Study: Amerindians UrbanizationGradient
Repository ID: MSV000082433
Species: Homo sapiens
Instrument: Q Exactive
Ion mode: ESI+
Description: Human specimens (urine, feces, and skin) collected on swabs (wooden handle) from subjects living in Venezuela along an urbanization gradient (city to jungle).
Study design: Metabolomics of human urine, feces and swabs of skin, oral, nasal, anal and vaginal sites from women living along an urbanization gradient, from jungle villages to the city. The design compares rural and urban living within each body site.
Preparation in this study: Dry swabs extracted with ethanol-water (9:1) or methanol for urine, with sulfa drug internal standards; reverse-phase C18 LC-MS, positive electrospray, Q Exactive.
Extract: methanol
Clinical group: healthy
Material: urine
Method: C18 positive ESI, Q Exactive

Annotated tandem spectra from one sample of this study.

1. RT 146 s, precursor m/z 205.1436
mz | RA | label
55.0548 | 391 | 
67.0546 | 1302 | C5H7+
69.0703 | 998 | C5H9+
71.0495 | 1124 | C4H7O+
71.0859 | 792 | C5H11+
81.0701 | 2489 | C6H9+
83.0494 | 386 | 
85.0286 | 663 | C4H5O2+
91.0543 | 834 | C7H7+
93.0700 | 600 | C7H9+
95.0856 | 804 | C7H11+
99.0806 | 946 | C6H11O+
105.0700 | 1034 | C8H9+
107.0856 | 1483 | C8H11+
109.0649 | 355 | 
109.1013 | 4600 | C8H13+
118.0652 | 528 | 
123.0806 | 455 | C8H11O+
123.1169 | 784 | C9H15+
127.1118 | 506 | C8H15O+
130.0653 | 461 | 
133.1013 | 3960 | C10H13+
141.1275 | 10000 | C9H17O+
146.0602 | 547 | 
151.1120 | 1399 | C10H15O+
160.0759 | 693 | 
169.1225 | 2551 | C10H17O2+
188.0706 | 698 | 
Call: Likely formula C10H20O4 ([M+H]+, ion C10H21O4+). Confidence 0.99.

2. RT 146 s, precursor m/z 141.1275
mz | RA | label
55.0548 | 657 | C4H7+
57.0705 | 518 | C4H9+
67.0547 | 1626 | C5H7+
69.0704 | 436 | C5H9+
71.0496 | 6797 | C4H7O+
71.0859 | 9229 | C5H11+
72.0529 | 198 | 
72.0893 | 315 | 
79.0545 | 334 | 
81.0340 | 316 | 
81.0702 | 5142 | C6H9+
82.0736 | 245 | 
83.0857 | 208 | 
85.0288 | 232 | 
85.0651 | 392 | C5H9O+
95.0130 | 1062 | 
95.0496 | 234 | 
95.0857 | 2966 | C7H11+
97.0650 | 565 | C6H9O+
99.0443 | 272 | 
99.0806 | 5430 | C6H11O+
100.0758 | 260 | 
113.9640 | 448 | 
123.0806 | 553 | 
123.1170 | 622 | C9H15+
141.1276 | 10000 | C9H17O+ precursor
Call: Composition C9H17O+; not identified further. Confidence 1.00.

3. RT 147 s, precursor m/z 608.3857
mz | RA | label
87.0443 | 1199 | C4H7O2+
89.0599 | 10000 | C4H9O2+
131.0705 | 396 | 
133.0861 | 6113 | C6H13O3+
175.0968 | 243 | 
177.1124 | 1659 | C8H17O4+
221.1388 | 255 | C10H21O5+
591.3593 | 205 | 
Call: Level 3: C26H54O14 | [M+NH4]+ | HO-PEG13-OH or isomer | C(COCCOCCOCCO)OCCOCCOCCOCCOCCOCCOCCOCCOCCO

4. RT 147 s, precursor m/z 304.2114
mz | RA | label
60.0813 | 1267 | C3H10N+
83.0858 | 206 | 
85.0286 | 10000 | C4H5O2+
97.1013 | 419 | C7H13+
103.0391 | 523 | C4H7O3+
125.0962 | 801 | C8H13O+
143.1069 | 230 | 
144.1020 | 363 | 
145.0497 | 1088 | C6H9O4+
227.1282 | 447 | C12H19O4+
245.1386 | 364 | 
304.2115 | 4907 | C15H30NO5+ precursor
Call: Level 3: CAR 8:0;O | C15H29NO5 | [M+H]+.

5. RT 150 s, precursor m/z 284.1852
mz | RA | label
60.0813 | 942 | C3H10N+
81.0701 | 217 | 
85.0286 | 10000 | C4H5O2+
86.0319 | 212 | 
95.0856 | 1388 | C7H11+
123.0805 | 932 | C8H11O+
144.1021 | 278 | 
225.1124 | 1128 | C12H17O4+
284.1854 | 3130 | C15H26NO4+ precursor
Call: Fragments are those of a acylcarnitine. Mass fits CAR 8:2, C15H25NO4, as [M+H]+. The chain is known only by its carbons and double bonds.

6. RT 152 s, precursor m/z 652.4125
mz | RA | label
73.0651 | 216 | C4H9O+
87.0443 | 1500 | C4H7O2+
89.0599 | 10000 | C4H9O2+
107.0704 | 226 | 
131.0705 | 428 | C6H11O3+
133.0861 | 6030 | C6H13O3+
175.0966 | 253 | C8H15O4+
177.1123 | 1632 | C8H17O4+
221.1388 | 227 | C10H21O5+
447.3479 | 266 | 
Call: C28H58O15, [M+NH4]+: HO-PEG14-OH or an isomer (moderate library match). OCCOCCOCCOCCOCCOCCOCCOCCOCCOCCOCCOCCOCCOCCO

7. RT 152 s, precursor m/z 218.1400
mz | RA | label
55.0548 | 2384 | C4H7+
56.0501 | 6787 | C3H6N+
58.9955 | 1537 | 
60.0813 | 569 | C3H10N+
67.0547 | 953 | C5H7+
69.0703 | 717 | C5H9+
76.0396 | 10000 | C2H6NO2+
79.0545 | 479 | C6H7+
81.0701 | 1833 | C6H9+
83.0858 | 869 | C6H11+
85.0286 | 3533 | C4H5O2+
86.9901 | 1544 | 
95.0857 | 943 | C7H11+
97.0762 | 1260 | 
97.1013 | 4299 | C7H13+
105.0007 | 822 | 
107.0857 | 759 | C8H11+
109.0649 | 535 | C7H9O+
109.1013 | 695 | C8H13+
123.0805 | 878 | C8H11O+
125.0712 | 421 | 
125.0962 | 3347 | C8H13O+
135.0807 | 433 | C9H11O+
141.0911 | 481 | C8H13O2+
159.0921 | 388 | 
159.1170 | 626 | 
162.1127 | 1236 | C7H16NO3+
200.1284 | 1556 | C10H18NO3+
Call: Composition C10H20NO4+; not identified further. Likely class: Carboxylic acids and derivatives. Confidence 1.00.

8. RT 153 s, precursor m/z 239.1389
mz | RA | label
69.0703 | 751 | C5H9+
84.0810 | 607 | C5H10N+
95.0857 | 271 | 
97.0650 | 250 | 
109.1013 | 245 | 
119.0857 | 254 | 
130.0864 | 486 | C6H12NO2+
134.0966 | 10000 | C9H12N+
135.1000 | 381 | 
197.1287 | 2776 | C10H17N2O2+
221.1522 | 260 | 
239.1407 | 1113 | C12H19N2O3+ precursor
Call: Likely formula C12H18N2O3 ([M+H]+, ion C12H19N2O3+). Likely class: Carboxylic acids and derivatives. Confidence 0.96.
Chance of each structure for C12H18N2O3 [M+H]+: CC(=O)NC(CCCCn1cccc1)C(=O)O (in silico) 0.20 | not listed 0.80

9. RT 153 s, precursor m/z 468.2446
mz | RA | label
67.0546 | 471 | C5H7+
71.0496 | 236 | 
71.0860 | 238 | 
79.0545 | 262 | 
85.0286 | 269 | 
93.0701 | 1177 | C7H9+
95.0493 | 483 | C6H7O+
95.0857 | 660 | C7H11+
97.0649 | 337 | 
99.0442 | 653 | C5H7O2+
99.0806 | 302 | 
111.0806 | 4307 | C7H11O+
115.0391 | 226 | 
117.0548 | 410 | C5H9O3+
121.0649 | 488 | C8H9O+
123.0805 | 778 | C8H11O+
139.0755 | 10000 | C8H11O2+
140.0788 | 298 | 
141.0184 | 574 | C6H5O4+
155.1068 | 524 | C9H15O2+
157.0862 | 2883 | C8H13O3+
159.0293 | 430 | C6H7O5+
161.1326 | 317 | 
195.1383 | 268 | 
203.1432 | 219 | 
221.1541 | 1165 | C14H21O2+
239.1643 | 855 | C14H23O3+
447.3473 | 270 | 
Call: Likely formula C20H34O11 ([M+NH4]+, ion C20H38NO11+). Confidence 0.99.

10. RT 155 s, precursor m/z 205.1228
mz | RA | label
55.0548 | 425 | C4H7+
81.0702 | 327 | 
91.0544 | 688 | C7H7+
93.0702 | 201 | 
103.0543 | 561 | C8H7+
105.0701 | 624 | C8H9+
107.0493 | 2203 | C7H7O+
117.0700 | 4075 | C9H9+
119.0857 | 1409 | C9H11+
126.0551 | 215 | 
129.0701 | 367 | 
131.0493 | 7222 | C9H7O+
131.0857 | 1067 | C10H11+
135.0805 | 226 | 
138.0552 | 409 | 
145.0648 | 437 | C10H9O+
145.1013 | 489 | C11H13+
146.0596 | 278 | 
147.0806 | 746 | C10H11O+
159.0812 | 519 | C11H11O+
159.1171 | 10000 | C12H15+
160.1207 | 750 | 
163.0756 | 6465 | C10H11O2+
177.0912 | 643 | C11H13O2+
178.0504 | 221 | 
187.1119 | 231 | 
188.0705 | 244 | 
205.1227 | 1152 | C13H17O2+ precursor
Call: Composition C13H17O2+; not identified further. Confidence 0.99.

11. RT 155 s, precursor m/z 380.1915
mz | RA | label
67.0546 | 399 | 
81.0701 | 1582 | C6H9+
85.0286 | 725 | C4H5O2+
93.0701 | 1248 | C7H9+
95.0857 | 5127 | C7H11+
99.0442 | 1334 | C5H7O2+
107.0857 | 789 | C8H11+
109.1013 | 3191 | C8H13+
113.0598 | 1467 | C6H9O2+
114.0665 | 653 | 
117.0700 | 422 | C9H9+
119.0857 | 2498 | C9H11+
121.1013 | 696 | C9H13+
122.1047 | 502 | 
123.1169 | 7539 | C9H15+
133.1013 | 1671 | C10H13+
141.0183 | 3384 | C6H5O4+
151.1120 | 8125 | C10H15O+
159.0292 | 788 | C6H7O5+
159.1171 | 10000 | C12H15+
167.1069 | 897 | C10H15O2+
168.1103 | 958 | 
169.1226 | 8857 | C10H17O2+
173.0963 | 514 | C12H13O+
177.1275 | 426 | C12H17O+
187.1331 | 521 | C10H19O3+
271.1328 | 577 | 
363.1441 | 731 | 
Call: Likely formula C16H26O9 ([M+NH4]+, ion C16H30NO9+). Confidence 0.94.

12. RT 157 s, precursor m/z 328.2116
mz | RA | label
57.0341 | 309 | 
60.0813 | 1930 | C3H10N+
69.0703 | 725 | C5H9+
79.0545 | 598 | C6H7+
81.0701 | 439 | C6H9+
85.0286 | 10000 | C4H5O2+
93.0700 | 516 | C7H9+
99.0442 | 485 | C5H7O2+
103.0391 | 267 | 
105.0700 | 474 | C8H9+
107.0857 | 4414 | C8H11+
111.0441 | 365 | 
121.1013 | 966 | C9H13+
123.0806 | 348 | 
125.0962 | 770 | C8H13O+
131.0857 | 355 | 
139.1119 | 487 | C9H15O+
144.1021 | 513 | C7H14NO2+
149.0963 | 2378 | C10H13O+
157.0499 | 608 | C7H9O4+
167.1069 | 1646 | C10H15O2+
187.0602 | 355 | 
211.0958 | 503 | C11H15O4+
251.1280 | 292 | 
269.1380 | 502 | C14H21O5+
281.1172 | 568 | 
282.1198 | 263 | 
328.2120 | 9951 | C17H30NO5+ precursor
Call: Fragments are those of a acylcarnitine. Mass fits CAR 10:2;O, C17H29NO5, as [M+H]+.

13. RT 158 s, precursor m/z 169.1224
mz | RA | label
55.0548 | 1212 | C4H7+
67.0547 | 4041 | C5H7+
69.0339 | 694 | C4H5O+
69.0703 | 2664 | C5H9+
71.0496 | 2261 | C4H7O+
79.0546 | 984 | C6H7+
81.0702 | 5713 | C6H9+
83.0494 | 1165 | C5H7O+
85.0650 | 1307 | C5H9O+
91.0544 | 1221 | C7H7+
93.0700 | 1353 | C7H9+
95.0129 | 1970 | 
95.0493 | 527 | C6H7O+
95.0857 | 2152 | C7H11+
99.0442 | 550 | C5H7O2+
105.0700 | 2649 | C8H9+
107.0857 | 3721 | C8H11+
109.0649 | 1428 | C7H9O+
109.1013 | 10000 | C8H13+
113.0597 | 654 | C6H9O2+
123.0806 | 1641 | C8H11O+
123.1169 | 2878 | C9H15+
124.0394 | 891 | 
133.1013 | 4988 | C10H13+
141.1275 | 1412 | C9H17O+
151.0757 | 668 | 
151.1120 | 2529 | C10H15O+
169.1224 | 554 | C10H17O2+ precursor
Call: Composition C10H17O2+; not identified further. Confidence 1.00. Possibly an in-source product of 11.

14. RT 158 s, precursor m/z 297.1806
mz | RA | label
76.0396 | 2051 | C2H6NO2+
119.0857 | 2097 | C9H11+
138.0915 | 259 | 
159.1171 | 10000 | C12H15+
160.1204 | 502 | 
177.1275 | 289 | 
181.0722 | 370 | 
243.1379 | 294 | 
261.1501 | 213 | 
262.1438 | 5610 | C15H20NO3+
263.1472 | 394 | 
Call: Likely formula C15H21NO4 ([M+NH4]+, ion C15H25N2O4+). Confidence 0.95.
Chance of each structure for C15H21NO4 [M+NH4]+: CC(C(=O)NCC(=O)O)c1ccc(CC(C)(C)O)cc1 (in silico) 0.15 | not listed 0.85

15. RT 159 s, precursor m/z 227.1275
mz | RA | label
67.0547 | 2018 | C5H7+
79.0545 | 2294 | C6H7+
81.0701 | 3442 | C6H9+
83.0495 | 895 | C5H7O+
91.0544 | 1443 | C7H7+
93.0700 | 2354 | C7H9+
95.0492 | 1081 | C6H7O+
97.0649 | 1705 | C6H9O+
105.0700 | 2352 | C8H9+
107.0493 | 2742 | C7H7O+
107.0857 | 2194 | C8H11+
109.0649 | 1274 | C7H9O+
111.0442 | 876 | C6H7O2+
119.0857 | 2388 | C9H11+
121.0649 | 892 | C8H9O+
121.1013 | 8501 | C9H13+
131.0857 | 5562 | C10H11+
135.1169 | 3728 | C10H15+
145.1014 | 8882 | C11H13+
149.0964 | 3103 | C10H13O+
155.0858 | 1254 | C12H11+
163.1120 | 9717 | C11H15O+
173.0964 | 5117 | C12H13O+
181.1225 | 3657 | C11H17O2+
191.1069 | 10000 | C12H15O2+
199.1118 | 1600 | 
209.1175 | 3003 | C12H17O3+
227.1283 | 2354 | C12H19O4+ precursor
Call: Composition C12H19O4+; not identified further. Confidence 1.00.

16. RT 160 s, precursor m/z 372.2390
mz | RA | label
60.0813 | 1682 | C3H10N+
67.0547 | 948 | C5H7+
71.0496 | 568 | C4H7O+
79.0546 | 522 | C6H7+
81.0702 | 2739 | C6H9+
85.0286 | 2429 | C4H5O2+
91.0544 | 503 | C7H7+
93.0701 | 445 | C7H9+
105.0701 | 785 | C8H9+
107.0857 | 872 | C8H11+
109.1014 | 738 | C8H13+
121.1013 | 641 | C9H13+
123.1170 | 1377 | C9H15+
125.0963 | 452 | C8H13O+
133.1014 | 2703 | C10H13+
141.0184 | 344 | C6H5O4+
144.1020 | 660 | C7H14NO2+
151.0757 | 1104 | C9H11O2+
151.1121 | 1232 | C10H15O+
169.1228 | 618 | C10H17O2+
196.1330 | 355 | C11H18NO2+
197.1168 | 480 | C11H17O3+
213.0760 | 735 | C10H13O5+
239.0917 | 428 | 
262.1438 | 977 | 
263.1479 | 351 | 
295.1539 | 585 | C16H23O5+
372.2388 | 10000 | C19H34NO6+ precursor
Call: [M+H]+ of CAR 12:2;O2, C19H33NO6 (rule-based lipid annotation).

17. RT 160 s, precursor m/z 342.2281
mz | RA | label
57.0341 | 231 | C3H5O+
60.0813 | 2214 | C3H10N+
69.0703 | 280 | C5H9+
71.0495 | 1218 | C4H7O+
79.0545 | 294 | C6H7+
81.0701 | 1149 | C6H9+
83.0858 | 343 | C6H11+
85.0286 | 5527 | C4H5O2+
93.0700 | 925 | C7H9+
95.0857 | 2455 | C7H11+
97.0649 | 306 | C6H9O+
105.0700 | 418 | C8H9+
107.0856 | 779 | C8H11+
109.1014 | 300 | C8H13+
119.0856 | 694 | C9H11+
121.1013 | 2150 | C9H13+
123.0806 | 438 | C8H11O+
135.1169 | 1797 | C10H15+
137.1326 | 358 | C10H17+
139.1119 | 1010 | C9H15O+
144.1021 | 634 | C7H14NO2+
145.1013 | 1797 | C11H13+
153.1275 | 853 | C10H17O+
163.1120 | 2283 | C11H15O+
181.1225 | 1575 | C11H17O2+
183.1130 | 225 | 
283.1541 | 293 | C15H23O5+
342.2281 | 10000 | C18H32NO5+ precursor
Call: Level 3: CAR 11:2;O | C18H31NO5 | [M+H]+.

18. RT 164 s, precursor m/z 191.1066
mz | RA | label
91.0543 | 583 | C7H7+
105.0700 | 335 | 
107.0492 | 792 | C7H7O+
117.0700 | 6235 | C9H9+
118.0786 | 501 | 
119.0857 | 341 | 
131.0857 | 457 | C10H11+
145.1013 | 10000 | C11H13+
146.0602 | 222 | 
146.1048 | 336 | 
163.0755 | 1632 | C10H11O2+
173.0962 | 352 | 
191.1068 | 4954 | C12H15O2+ precursor
Call: Composition C12H15O2+; not identified further. May be an in-source fragment. Confidence 1.00.

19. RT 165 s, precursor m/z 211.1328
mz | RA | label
55.0548 | 2751 | C4H7+
57.0341 | 2186 | C3H5O+
67.0547 | 3977 | C5H7+
69.0703 | 3428 | C5H9+
79.0545 | 3730 | C6H7+
81.0338 | 10000 | C5H5O+
81.0701 | 4998 | C6H9+
83.0494 | 3865 | C5H7O+
83.0858 | 5894 | C6H11+
91.0544 | 5234 | C7H7+
93.0701 | 5024 | C7H9+
95.0493 | 5767 | C6H7O+
95.0857 | 2964 | C7H11+
105.0701 | 4824 | C8H9+
107.0857 | 2859 | C8H11+
109.1013 | 2440 | C8H13+
111.0806 | 2040 | C7H11O+
119.0857 | 5137 | C9H11+
131.0856 | 2368 | C10H11+
133.1013 | 7539 | C10H13+
135.0440 | 2374 | 
147.1170 | 7271 | C11H15+
151.1120 | 5869 | C10H15O+
157.1014 | 3376 | C12H13+
165.1278 | 3020 | C11H17O+
175.1120 | 5723 | C12H15O+
193.1225 | 8169 | C12H17O2+
211.1334 | 3423 | C12H19O3+ precursor
Call: Composition C12H19O3+; not identified further. Confidence 1.00.

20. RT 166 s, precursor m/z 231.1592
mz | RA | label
55.0548 | 620 | C4H7+
67.0547 | 2148 | C5H7+
69.0703 | 1672 | C5H9+
71.0495 | 620 | C4H7O+
71.0859 | 2173 | C5H11+
79.0545 | 2612 | C6H7+
81.0338 | 468 | C5H5O+
81.0701 | 3203 | C6H9+
83.0494 | 758 | C5H7O+
83.0857 | 967 | C6H11+
85.1014 | 767 | C6H13+
93.0701 | 5405 | C7H9+
95.0857 | 1281 | C7H11+
97.0649 | 572 | C6H9O+
99.0806 | 2412 | C6H11O+
107.0857 | 3291 | C8H11+
111.0442 | 1276 | C6H7O2+
111.0806 | 509 | C7H11O+
113.0962 | 855 | C7H13O+
121.1013 | 1722 | C9H13+
125.0599 | 424 | C7H9O2+
135.1169 | 1711 | C10H15+
149.1327 | 10000 | C11H17+
150.1361 | 448 | 
159.1171 | 720 | C12H15+
167.1433 | 1036 | C11H19O+
177.1276 | 1135 | C12H17O+
195.1380 | 543 | C12H19O2+
Call: Composition C12H23O4+; not identified further. Confidence 1.00.

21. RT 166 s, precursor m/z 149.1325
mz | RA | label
55.0548 | 300 | C4H7+
56.9654 | 133 | 
67.0546 | 1384 | C5H7+
69.0703 | 909 | C5H9+
79.0545 | 3115 | C6H7+
81.0701 | 4077 | C6H9+
83.0857 | 395 | C6H11+
91.0544 | 610 | C7H7+
93.0700 | 6221 | C7H9+
94.0733 | 216 | 
95.0493 | 225 | 
95.0856 | 653 | C7H11+
105.0700 | 296 | C8H9+
107.0856 | 5244 | C8H11+
108.0885 | 175 | 
121.0651 | 155 | 
121.1013 | 2413 | C9H13+
130.0652 | 142 | 
131.0490 | 126 | 
131.0856 | 156 | 
132.0445 | 217 | 
149.1327 | 10000 | C11H17+ precursor
Call: Composition C11H17+; not identified further. Confidence 1.00.

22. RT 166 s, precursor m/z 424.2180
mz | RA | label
67.0547 | 477 | C5H7+
69.0703 | 379 | 
71.0859 | 413 | C5H11+
79.0545 | 490 | C6H7+
81.0701 | 814 | C6H9+
93.0700 | 1310 | C7H9+
95.0856 | 322 | 
99.0805 | 854 | C6H11O+
107.0856 | 881 | C8H11+
111.0441 | 515 | C6H7O2+
113.0597 | 210 | 
113.0962 | 464 | C7H13O+
121.1013 | 634 | C9H13+
125.0599 | 225 | 
135.1169 | 817 | C10H15+
139.0755 | 295 | 
141.0183 | 586 | C6H5O4+
149.1327 | 10000 | C11H17+
150.1360 | 359 | 
159.1171 | 476 | C12H15+
167.1433 | 1163 | C11H19O+
177.1276 | 1755 | C12H17O+
195.1381 | 3108 | C12H19O2+
213.1487 | 2400 | C12H21O3+
231.1593 | 1799 | C12H23O4+
Call: Likely formula C18H30O10 ([M+NH4]+, ion C18H34NO10+). Confidence 1.00.
